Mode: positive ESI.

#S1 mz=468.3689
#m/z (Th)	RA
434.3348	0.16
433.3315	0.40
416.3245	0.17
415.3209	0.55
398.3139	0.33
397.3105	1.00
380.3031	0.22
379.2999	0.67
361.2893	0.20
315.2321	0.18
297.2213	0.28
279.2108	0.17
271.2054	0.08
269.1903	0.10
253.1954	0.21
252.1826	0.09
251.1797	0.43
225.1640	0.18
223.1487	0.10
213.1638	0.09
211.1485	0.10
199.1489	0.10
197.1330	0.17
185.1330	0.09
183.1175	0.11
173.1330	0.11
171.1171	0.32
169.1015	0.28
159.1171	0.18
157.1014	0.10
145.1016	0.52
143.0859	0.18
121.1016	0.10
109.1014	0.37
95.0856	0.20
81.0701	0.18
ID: Ion C27H50NO5+, likely [M+NH4]+ of C27H46O5; structure open. Class: Steroids and steroid derivatives. Estimated probability 0.95. tR 244 s.
Annotated peaks: m/z 433.3315 C27H45O4+ (loss of H2O + NH3); m/z 415.3209 C27H43O3+ (loss of 2 H2O + NH3); m/z 397.3105 C27H41O2+ (loss of H9NO3); m/z 379.2999 C27H39O+ (loss of H11NO4); m/z 253.1954 C19H25+; m/z 251.1797 C19H23+; m/z 225.1640 C17H21+; m/z 223.1487 C17H19+; m/z 213.1638 C16H21+; m/z 211.1485 C16H19+; m/z 199.1489 C15H19+; m/z 197.1330 C15H17+; m/z 185.1330 C14H17+; m/z 183.1175 C14H15+; m/z 173.1330 C13H17+; m/z 171.1171 C13H15+; m/z 169.1015 C13H13+; m/z 159.1171 C12H15+; m/z 157.1014 C12H13+; m/z 145.1016 C11H13+; m/z 143.0859 C11H11+; m/z 121.1016 C9H13+; m/z 109.1014 C8H13+; m/z 95.0856 C7H11+; m/z 81.0701 C6H9+

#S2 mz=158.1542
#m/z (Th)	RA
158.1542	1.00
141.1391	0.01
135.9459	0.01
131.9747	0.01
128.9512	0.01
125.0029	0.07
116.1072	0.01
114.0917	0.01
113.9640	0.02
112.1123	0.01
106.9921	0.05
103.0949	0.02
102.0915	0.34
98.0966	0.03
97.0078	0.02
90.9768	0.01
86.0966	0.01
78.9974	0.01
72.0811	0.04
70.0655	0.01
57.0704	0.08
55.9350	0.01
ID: Ion formula C9H20NO+; adduct and structure open. Estimated probability 1.00. tR 245 s.
Annotated peaks: m/z 158.1542 C9H20NO+ (precursor); m/z 116.1072 C6H14NO+ (loss of C3H6); m/z 102.0915 C5H12NO+ (loss of C4H8); m/z 98.0966 C6H12N+ (loss of C3H8O); m/z 72.0811 C4H10N+ (loss of C5H10O); m/z 57.0704 C4H9+ (loss of C5H11NO)

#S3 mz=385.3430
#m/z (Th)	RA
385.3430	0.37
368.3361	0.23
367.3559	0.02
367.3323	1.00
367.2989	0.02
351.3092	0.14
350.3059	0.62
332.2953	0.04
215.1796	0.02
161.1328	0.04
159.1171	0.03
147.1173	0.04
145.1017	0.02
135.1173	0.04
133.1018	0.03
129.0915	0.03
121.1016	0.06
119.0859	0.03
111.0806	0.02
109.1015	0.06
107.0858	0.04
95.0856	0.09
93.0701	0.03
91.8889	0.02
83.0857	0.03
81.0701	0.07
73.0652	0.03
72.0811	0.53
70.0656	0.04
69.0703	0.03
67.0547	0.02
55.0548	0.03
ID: Ion C22H45N2O3+, likely [M+H]+ of C22H44N2O3; structure open. Estimated probability 0.97. tR 247 s.
Annotated peaks: m/z 385.3430 C22H45N2O3+ (precursor); m/z 367.3323 C22H43N2O2+ (loss of H2O); m/z 350.3059 C22H40NO2+ (loss of H2O + NH3); m/z 161.1328 C12H17+; m/z 135.1173 C10H15+; m/z 121.1016 C9H13+; m/z 109.1015 C8H13+; m/z 107.0858 C8H11+; m/z 95.0856 C7H11+; m/z 81.0701 C6H9+; m/z 72.0811 C4H10N+

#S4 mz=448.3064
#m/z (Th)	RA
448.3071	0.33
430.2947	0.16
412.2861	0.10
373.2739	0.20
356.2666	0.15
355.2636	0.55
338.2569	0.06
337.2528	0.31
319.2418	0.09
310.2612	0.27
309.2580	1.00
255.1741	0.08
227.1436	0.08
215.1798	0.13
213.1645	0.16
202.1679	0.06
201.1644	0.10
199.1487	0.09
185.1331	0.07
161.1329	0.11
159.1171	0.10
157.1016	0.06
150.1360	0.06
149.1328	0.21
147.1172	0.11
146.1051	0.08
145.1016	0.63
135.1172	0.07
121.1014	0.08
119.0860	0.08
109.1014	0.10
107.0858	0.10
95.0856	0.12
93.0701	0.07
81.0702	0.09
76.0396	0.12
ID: Ion formula C26H42NO5+; adduct and structure open. Class: Steroids and steroid derivatives. Estimated probability 1.00. tR 249 s.
Annotated peaks: m/z 448.3071 C26H42NO5+ (precursor); m/z 430.2947 C26H40NO4+ (loss of H2O); m/z 412.2861 C26H38NO3+ (loss of 2 H2O); m/z 373.2739 C24H37O3+ (loss of C2H5NO2); m/z 355.2636 C24H35O2+ (loss of C2H7NO3); m/z 337.2528 C24H33O+ (loss of C2H9NO4); m/z 319.2418 C24H31+ (loss of C2H11NO5); m/z 309.2580 C23H33+ (loss of C3H9NO5); m/z 255.1741 C18H23O+ (loss of C8H19NO4); m/z 227.1436 C16H19O+; m/z 215.1798 C16H23+; m/z 213.1645 C16H21+; m/z 201.1644 C15H21+; m/z 199.1487 C15H19+; m/z 185.1331 C14H17+; m/z 161.1329 C12H17+; m/z 159.1171 C12H15+; m/z 157.1016 C12H13+; m/z 149.1328 C11H17+; m/z 147.1172 C11H15+; m/z 145.1016 C11H13+; m/z 135.1172 C10H15+; m/z 121.1014 C9H13+; m/z 119.0860 C9H11+; m/z 109.1014 C8H13+; m/z 107.0858 C8H11+; m/z 95.0856 C7H11+; m/z 93.0701 C7H9+; m/z 81.0702 C6H9+; m/z 76.0396 C2H6NO2+

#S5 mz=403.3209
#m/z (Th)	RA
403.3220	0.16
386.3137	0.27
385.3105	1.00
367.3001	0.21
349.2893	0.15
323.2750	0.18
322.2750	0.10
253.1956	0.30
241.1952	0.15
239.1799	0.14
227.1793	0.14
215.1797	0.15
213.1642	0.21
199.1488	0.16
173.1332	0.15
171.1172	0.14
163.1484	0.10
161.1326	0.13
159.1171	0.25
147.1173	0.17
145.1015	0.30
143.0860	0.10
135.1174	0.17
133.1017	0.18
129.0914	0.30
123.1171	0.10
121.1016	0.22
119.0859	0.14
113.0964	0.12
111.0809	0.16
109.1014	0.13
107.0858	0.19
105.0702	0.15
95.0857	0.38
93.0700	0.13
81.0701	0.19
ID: Ion formula C26H43O3+; adduct and structure open. Class: Steroids and steroid derivatives. Estimated probability 1.00. tR 249 s.
Annotated peaks: m/z 403.3220 C26H43O3+ (precursor); m/z 385.3105 C26H41O2+ (loss of H2O); m/z 367.3001 C26H39O+ (loss of 2 H2O); m/z 349.2893 C26H37+ (loss of 3 H2O); m/z 323.2750 C24H35+ (loss of C2H8O3); m/z 241.1952 C18H25+ (loss of C8H18O3); m/z 227.1793 C17H23+ (loss of C9H20O3); m/z 215.1797 C16H23+ (loss of C10H20O3); m/z 213.1642 C16H21+ (loss of C10H22O3); m/z 199.1488 C15H19+; m/z 173.1332 C13H17+; m/z 171.1172 C13H15+; m/z 163.1484 C12H19+; m/z 161.1326 C12H17+; m/z 159.1171 C12H15+; m/z 147.1173 C11H15+; m/z 145.1015 C11H13+; m/z 143.0860 C11H11+; m/z 135.1174 C10H15+; m/z 133.1017 C10H13+; m/z 129.0914 C7H13O2+; m/z 123.1171 C9H15+; m/z 121.1016 C9H13+; m/z 119.0859 C9H11+; m/z 113.0964 C7H13O+; m/z 111.0809 C7H11O+; m/z 109.1014 C8H13+; m/z 107.0858 C8H11+; m/z 105.0702 C8H9+; m/z 95.0857 C7H11+; m/z 93.0700 C7H9+; m/z 81.0701 C6H9+

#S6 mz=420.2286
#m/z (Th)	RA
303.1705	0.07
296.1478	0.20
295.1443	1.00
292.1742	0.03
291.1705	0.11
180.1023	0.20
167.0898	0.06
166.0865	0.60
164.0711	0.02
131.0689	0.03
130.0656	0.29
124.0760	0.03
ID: Best ion formula, uncertain: C25H30N3O3+. Estimated probability 0.61. tR 251 s.
Annotated peaks: m/z 303.1705 C17H23N2O3+ (loss of C8H7N); m/z 295.1443 C18H19N2O2+ (loss of C7H11NO); m/z 291.1705 C16H23N2O3+ (loss of C9H7N); m/z 180.1023 C10H14NO2+; m/z 166.0865 C9H12NO2+; m/z 130.0656 C9H8N+

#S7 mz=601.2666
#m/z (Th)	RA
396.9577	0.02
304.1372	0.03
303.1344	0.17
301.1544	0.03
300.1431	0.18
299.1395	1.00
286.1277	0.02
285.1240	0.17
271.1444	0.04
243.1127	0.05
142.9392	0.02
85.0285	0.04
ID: Ion formula C33H37N4O7+; adduct and structure open. Class: Tetrapyrroles and derivatives. Estimated probability 0.95. tR 252 s.
Annotated peaks: m/z 303.1344 C16H19N2O4+; m/z 299.1395 C17H19N2O3+; m/z 285.1240 C16H17N2O3+; m/z 243.1127 C14H15N2O2+; m/z 85.0285 C4H5O2+

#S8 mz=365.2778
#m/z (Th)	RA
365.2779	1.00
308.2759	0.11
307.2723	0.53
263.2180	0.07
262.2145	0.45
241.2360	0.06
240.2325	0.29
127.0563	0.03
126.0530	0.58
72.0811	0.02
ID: [M+Na]+ of C19H38N2O3: Lauramidopropyl betaine, CCCCCCCCCCCC(=O)NCCC[N+](C)(C)CC(=O)[O-], or an isomer much like it. Class: Carboxylic acids and derivatives. Estimated probability 0.92. tR 253 s.
Annotated peaks: m/z 365.2779 C19H38N2NaO3+ (precursor); m/z 307.2723 C17H36N2NaO+ (loss of C2H2O2); m/z 262.2145 C15H29NNaO+ (loss of C4H9NO2); m/z 240.2325 C15H30NO+ (loss of C4H8NNaO2); m/z 126.0530 C4H9NNaO2+
Ranked candidates for C19H38N2O3 [M+Na]+: Lauramidopropyl betaine, CCCCCCCCCCCC(=O)NCCC[N+](C)(C)CC(=O)[O-] 0.92; other 0.08

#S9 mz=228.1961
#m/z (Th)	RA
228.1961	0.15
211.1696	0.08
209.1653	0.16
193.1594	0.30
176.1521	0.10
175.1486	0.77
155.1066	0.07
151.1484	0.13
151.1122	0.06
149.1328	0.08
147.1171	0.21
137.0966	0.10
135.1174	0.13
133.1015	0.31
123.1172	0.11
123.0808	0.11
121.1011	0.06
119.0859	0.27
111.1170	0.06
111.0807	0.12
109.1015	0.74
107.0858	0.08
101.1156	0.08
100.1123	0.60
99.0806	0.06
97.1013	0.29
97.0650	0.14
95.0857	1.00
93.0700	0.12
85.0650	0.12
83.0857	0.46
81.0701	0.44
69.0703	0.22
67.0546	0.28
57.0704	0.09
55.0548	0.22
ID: Ion formula C13H26NO2+; adduct and structure open. Class: Fatty Acyls. Estimated probability 1.00. tR 253 s.
Annotated peaks: m/z 228.1961 C13H26NO2+ (precursor); m/z 211.1696 C13H23O2+ (loss of NH3); m/z 193.1594 C13H21O+ (loss of H2O + NH3); m/z 175.1486 C13H19+ (loss of 2 H2O + NH3); m/z 155.1066 C9H15O2+ (loss of C4H11N); m/z 151.1484 C11H19+ (loss of C2H7NO2); m/z 151.1122 C10H15O+ (loss of C3H11NO); m/z 149.1328 C11H17+ (loss of C2H9NO2); m/z 147.1171 C11H15+ (loss of C2H11NO2); m/z 135.1174 C10H15+ (loss of C3H11NO2); m/z 133.1015 C10H13+ (loss of C3H13NO2); m/z 123.1172 C9H15+ (loss of C4H11NO2); m/z 123.0808 C8H11O+ (loss of C5H15NO); m/z 121.1011 C9H13+ (loss of C4H13NO2); m/z 119.0859 C9H11+ (loss of C4H15NO2); m/z 111.1170 C8H15+ (loss of C5H11NO2); m/z 111.0807 C7H11O+ (loss of C6H15NO); m/z 109.1015 C8H13+ (loss of C5H13NO2); m/z 107.0858 C8H11+ (loss of C5H15NO2); m/z 100.1123 C6H14N+ (loss of C7H12O2); m/z 99.0806 C6H11O+ (loss of C7H15NO); m/z 97.1013 C7H13+ (loss of C6H13NO2); m/z 97.0650 C6H9O+ (loss of C7H17NO); m/z 95.0857 C7H11+ (loss of C6H15NO2); m/z 93.0700 C7H9+ (loss of C6H17NO2); m/z 85.0650 C5H9O+ (loss of C8H17NO); m/z 83.0857 C6H11+ (loss of C7H15NO2); m/z 81.0701 C6H9+ (loss of C7H17NO2); m/z 69.0703 C5H9+ (loss of C8H17NO2); m/z 67.0546 C5H7+ (loss of C8H19NO2); m/z 57.0704 C4H9+ (loss of C9H17NO2); m/z 55.0548 C4H7+ (loss of C9H19NO2)

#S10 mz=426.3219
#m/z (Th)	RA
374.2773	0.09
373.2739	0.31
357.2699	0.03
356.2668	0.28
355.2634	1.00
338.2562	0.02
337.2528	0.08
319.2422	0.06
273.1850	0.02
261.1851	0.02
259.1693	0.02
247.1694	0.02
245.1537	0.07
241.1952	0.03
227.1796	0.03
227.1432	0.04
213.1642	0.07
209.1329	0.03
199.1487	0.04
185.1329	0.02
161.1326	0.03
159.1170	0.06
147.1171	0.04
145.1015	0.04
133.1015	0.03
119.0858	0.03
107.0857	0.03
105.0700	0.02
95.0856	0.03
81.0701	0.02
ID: cholic acid, C24H40O5, [M+NH4]+, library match (level 2). SMILES CC(CCC(=O)O)C1CCC2C3C(O)CC4CC(O)CCC4(C)C3CC(O)C12C. Belongs to Steroids and steroid derivatives. tR 255 s.
Annotated peaks: m/z 373.2739 C24H37O3+ (loss of 2 H2O + NH3); m/z 355.2634 C24H35O2+ (loss of H9NO3); m/z 337.2528 C24H33O+ (loss of H11NO4); m/z 227.1796 C17H23+ (loss of C7H21NO5); m/z 227.1432 C16H19O+ (loss of C8H25NO4); m/z 213.1642 C16H21+; m/z 209.1329 C16H17+; m/z 199.1487 C15H19+; m/z 185.1329 C14H17+; m/z 161.1326 C12H17+; m/z 159.1170 C12H15+; m/z 147.1171 C11H15+; m/z 145.1015 C11H13+; m/z 133.1015 C10H13+; m/z 119.0858 C9H11+; m/z 107.0857 C8H11+; m/z 105.0700 C8H9+; m/z 95.0856 C7H11+; m/z 81.0701 C6H9+

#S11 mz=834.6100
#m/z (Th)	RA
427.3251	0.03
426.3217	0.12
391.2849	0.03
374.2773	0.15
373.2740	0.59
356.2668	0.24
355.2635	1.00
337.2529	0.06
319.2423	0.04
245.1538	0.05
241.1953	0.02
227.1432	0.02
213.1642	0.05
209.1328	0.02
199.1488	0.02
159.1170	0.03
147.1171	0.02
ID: Ion formula C48H84NO10+; adduct and structure open. Estimated probability 0.95. tR 257 s.
Annotated peaks: m/z 426.3217 C24H44NO5+; m/z 373.2740 C24H37O3+; m/z 355.2635 C24H35O2+; m/z 337.2529 C24H33O+; m/z 319.2423 C24H31+; m/z 245.1538 C16H21O2+; m/z 213.1642 C16H21+

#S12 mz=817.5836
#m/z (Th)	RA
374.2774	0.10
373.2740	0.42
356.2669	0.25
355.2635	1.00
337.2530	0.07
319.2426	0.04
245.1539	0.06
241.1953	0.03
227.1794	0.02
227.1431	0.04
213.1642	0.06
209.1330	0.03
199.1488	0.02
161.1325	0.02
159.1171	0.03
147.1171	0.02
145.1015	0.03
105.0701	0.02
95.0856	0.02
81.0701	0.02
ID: Ion formula C48H81O10+; adduct and structure open. Class: Steroids and steroid derivatives. Estimated probability 1.00. tR 257 s.
Annotated peaks: m/z 373.2740 C24H37O3+; m/z 355.2635 C24H35O2+; m/z 337.2530 C24H33O+; m/z 319.2426 C24H31+; m/z 245.1539 C16H21O2+; m/z 213.1642 C16H21+
Ranked candidates for C24H40O5 [2M+H]+: cholic acid, CC(CCC(=O)O)C1CCC2C3C(O)CC4CC(O)CCC4(C)C3CC(O)C12C 0.30; other 0.70

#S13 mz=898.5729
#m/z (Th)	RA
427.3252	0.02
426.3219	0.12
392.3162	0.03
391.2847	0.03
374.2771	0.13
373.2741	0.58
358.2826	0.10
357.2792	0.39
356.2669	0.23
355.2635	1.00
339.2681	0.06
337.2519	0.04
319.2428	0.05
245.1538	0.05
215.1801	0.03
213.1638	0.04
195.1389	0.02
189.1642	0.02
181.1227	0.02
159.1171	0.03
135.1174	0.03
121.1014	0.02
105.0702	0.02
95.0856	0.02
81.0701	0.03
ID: Not annotated. tR 258 s.

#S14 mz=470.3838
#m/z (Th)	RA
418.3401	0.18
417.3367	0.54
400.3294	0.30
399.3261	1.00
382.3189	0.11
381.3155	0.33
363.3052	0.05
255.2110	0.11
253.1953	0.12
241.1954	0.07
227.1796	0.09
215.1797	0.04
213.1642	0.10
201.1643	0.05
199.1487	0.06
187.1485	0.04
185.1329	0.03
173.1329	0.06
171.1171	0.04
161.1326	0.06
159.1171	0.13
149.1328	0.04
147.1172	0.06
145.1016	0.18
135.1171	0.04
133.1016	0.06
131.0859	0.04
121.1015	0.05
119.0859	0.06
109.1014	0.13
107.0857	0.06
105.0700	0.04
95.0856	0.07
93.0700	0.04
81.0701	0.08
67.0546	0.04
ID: Ion C27H52NO5+, likely [M+NH4]+ of C27H48O5; structure open. Class: Steroids and steroid derivatives. Estimated probability 0.99. tR 258 s.
Annotated peaks: m/z 417.3367 C27H45O3+ (loss of 2 H2O + NH3); m/z 399.3261 C27H43O2+ (loss of H9NO3); m/z 381.3155 C27H41O+ (loss of H11NO4); m/z 255.2110 C19H27+; m/z 253.1953 C19H25+; m/z 241.1954 C18H25+; m/z 227.1796 C17H23+; m/z 215.1797 C16H23+; m/z 213.1642 C16H21+; m/z 201.1643 C15H21+; m/z 199.1487 C15H19+; m/z 173.1329 C13H17+; m/z 171.1171 C13H15+; m/z 161.1326 C12H17+; m/z 159.1171 C12H15+; m/z 147.1172 C11H15+; m/z 145.1016 C11H13+; m/z 135.1171 C10H15+; m/z 133.1016 C10H13+; m/z 121.1015 C9H13+; m/z 119.0859 C9H11+; m/z 109.1014 C8H13+; m/z 107.0857 C8H11+; m/z 95.0856 C7H11+; m/z 81.0701 C6H9+; m/z 67.0546 C5H7+
Ranked candidates for C27H48O5 [M+NH4]+: 5beta-Bufol, CC(CCCC(C)(O)CO)C1CCC2C3C(O)CC4CC(O)CCC4(C)C3CC(O)C12C 0.14; 5b-Cholestane-3a,7a,12a,24,25-pentol, CC(CCC(O)C(C)(C)O)C1CCC2C3C(O)CC4CC(O)CCC4(C)C3CC(O)C12C 0.08; 5b-Cholestane-3a,7a,12a,23R,25-pentol, CC(CC(O)CC(C)(C)O)C1CCC2C3C(O)CC4CC(O)CCC4(C)C3CC(O)C12C 0.05; 5beta-cholestane-3alpha,7alpha,12alpha,24,26-pentol, CC(CO)C(O)CCC(C)C1CCC2C3C(O)CC4CC(O)CCC4(C)C3CC(O)C12C 0.04; other 0.69

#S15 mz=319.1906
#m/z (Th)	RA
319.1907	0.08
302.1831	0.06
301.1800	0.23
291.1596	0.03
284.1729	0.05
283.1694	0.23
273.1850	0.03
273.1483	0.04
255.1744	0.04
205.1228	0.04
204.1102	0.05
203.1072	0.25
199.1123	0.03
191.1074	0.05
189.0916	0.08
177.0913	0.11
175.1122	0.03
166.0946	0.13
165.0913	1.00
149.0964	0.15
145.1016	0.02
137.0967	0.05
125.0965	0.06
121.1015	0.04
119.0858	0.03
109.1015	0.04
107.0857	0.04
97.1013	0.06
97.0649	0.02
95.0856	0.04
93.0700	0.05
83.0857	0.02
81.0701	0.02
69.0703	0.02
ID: Ion formula C19H27O4+; adduct and structure open. Estimated probability 1.00. tR 259 s.
Annotated peaks: m/z 319.1907 C19H27O4+ (precursor); m/z 301.1800 C19H25O3+ (loss of H2O); m/z 283.1694 C19H23O2+ (loss of 2 H2O); m/z 273.1483 C17H21O3+ (loss of C2H6O); m/z 255.1744 C18H23O+ (loss of CH2O2 + H2O); m/z 205.1228 C13H17O2+ (loss of C6H10O2); m/z 203.1072 C13H15O2+ (loss of C6H12O2); m/z 191.1074 C12H15O2+ (loss of C7H12O2); m/z 189.0916 C12H13O2+ (loss of C7H14O2); m/z 177.0913 C11H13O2+ (loss of C8H14O2); m/z 165.0913 C10H13O2+ (loss of C9H14O2); m/z 149.0964 C10H13O+ (loss of C9H14O3); m/z 137.0967 C9H13O+ (loss of C10H14O3); m/z 125.0965 C8H13O+ (loss of C11H14O3); m/z 121.1015 C9H13+ (loss of C10H14O4); m/z 97.1013 C7H13+; m/z 93.0700 C7H9+

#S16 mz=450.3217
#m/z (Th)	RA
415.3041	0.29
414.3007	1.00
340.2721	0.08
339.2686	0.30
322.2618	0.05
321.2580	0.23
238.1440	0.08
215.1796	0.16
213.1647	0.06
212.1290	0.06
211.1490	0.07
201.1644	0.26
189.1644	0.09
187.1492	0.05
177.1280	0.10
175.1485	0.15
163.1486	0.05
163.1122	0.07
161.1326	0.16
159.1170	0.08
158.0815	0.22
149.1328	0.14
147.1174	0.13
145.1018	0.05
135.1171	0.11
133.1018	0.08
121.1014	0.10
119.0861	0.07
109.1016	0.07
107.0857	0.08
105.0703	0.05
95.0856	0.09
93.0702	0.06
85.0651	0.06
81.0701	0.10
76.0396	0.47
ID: Putatively Glycoursodeoxycholic acid (C26H43NO5, [M+H]+): CC(CCC(=O)NCC(=O)O)C1CCC2C3C(O)CC4CC(O)CCC4(C)C3CCC12C. (Lipids and lipid-like molecules > Steroids and steroid derivatives). tR 261 s.
Annotated peaks: m/z 414.3007 C26H40NO3+ (loss of 2 H2O); m/z 339.2686 C24H35O+ (loss of C2H9NO4); m/z 321.2580 C24H33+ (loss of C2H11NO5); m/z 238.1440 C13H20NO3+; m/z 215.1796 C16H23+; m/z 213.1647 C16H21+; m/z 211.1490 C16H19+; m/z 201.1644 C15H21+; m/z 189.1644 C14H21+; m/z 187.1492 C14H19+; m/z 177.1280 C12H17O+; m/z 175.1485 C13H19+; m/z 163.1486 C12H19+; m/z 163.1122 C11H15O+; m/z 161.1326 C12H17+; m/z 159.1170 C12H15+; m/z 158.0815 C7H12NO3+ (piece *C(C)CCC(=O)NCC(=O)O); m/z 149.1328 C11H17+; m/z 147.1174 C11H15+; m/z 145.1018 C11H13+; m/z 135.1171 C10H15+; m/z 133.1018 C10H13+; m/z 121.1014 C9H13+; m/z 119.0861 C9H11+; m/z 109.1016 C8H13+; m/z 107.0857 C8H11+; m/z 105.0703 C8H9+; m/z 95.0856 C7H11+; m/z 93.0702 C7H9+; m/z 85.0651 C5H9O+; m/z 81.0701 C6H9+; m/z 76.0396 C2H6NO2+

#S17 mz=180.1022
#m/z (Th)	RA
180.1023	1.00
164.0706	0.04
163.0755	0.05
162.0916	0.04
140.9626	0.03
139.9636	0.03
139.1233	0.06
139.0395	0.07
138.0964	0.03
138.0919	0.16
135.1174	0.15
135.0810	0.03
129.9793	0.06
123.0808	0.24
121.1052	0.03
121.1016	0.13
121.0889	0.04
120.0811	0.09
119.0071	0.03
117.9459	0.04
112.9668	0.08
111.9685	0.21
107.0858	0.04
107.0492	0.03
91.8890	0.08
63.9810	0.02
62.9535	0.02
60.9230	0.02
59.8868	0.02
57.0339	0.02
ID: Ion formula C10H14NO2+; adduct and structure open. Estimated probability 1.00. tR 263 s.
Annotated peaks: m/z 180.1023 C10H14NO2+ (precursor); m/z 164.0706 C9H10NO2+ (loss of CH4); m/z 163.0755 C10H11O2+ (loss of NH3); m/z 162.0916 C10H12NO+ (loss of H2O); m/z 138.0919 C8H12NO+ (loss of C2H2O); m/z 135.0810 C9H11O+ (loss of CH3NO); m/z 123.0808 C8H11O+ (loss of C2H3NO); m/z 121.1016 C9H13+ (loss of CHNO2); m/z 121.0889 C8H11N+•; m/z 120.0811 C8H10N+ (loss of C2H4O2); m/z 107.0858 C8H11+ (loss of C2H3NO2); m/z 107.0492 C7H7O+ (loss of C3H7NO); m/z 57.0339 C3H5O+ (loss of C7H9NO)

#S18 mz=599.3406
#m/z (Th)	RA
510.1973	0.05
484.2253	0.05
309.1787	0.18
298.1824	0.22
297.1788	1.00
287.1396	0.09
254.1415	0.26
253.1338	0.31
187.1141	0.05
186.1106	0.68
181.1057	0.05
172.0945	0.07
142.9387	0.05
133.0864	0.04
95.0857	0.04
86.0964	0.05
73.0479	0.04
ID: No confident match or formula. tR 264 s.

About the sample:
Species: Homo sapiens
Acquired on: Q Exactive
Preparation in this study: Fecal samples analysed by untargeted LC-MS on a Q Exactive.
Clinical group: inflammatory bowel disease
Material: feces
Dataset: IBD Stool Samples Metabolomics
Accession: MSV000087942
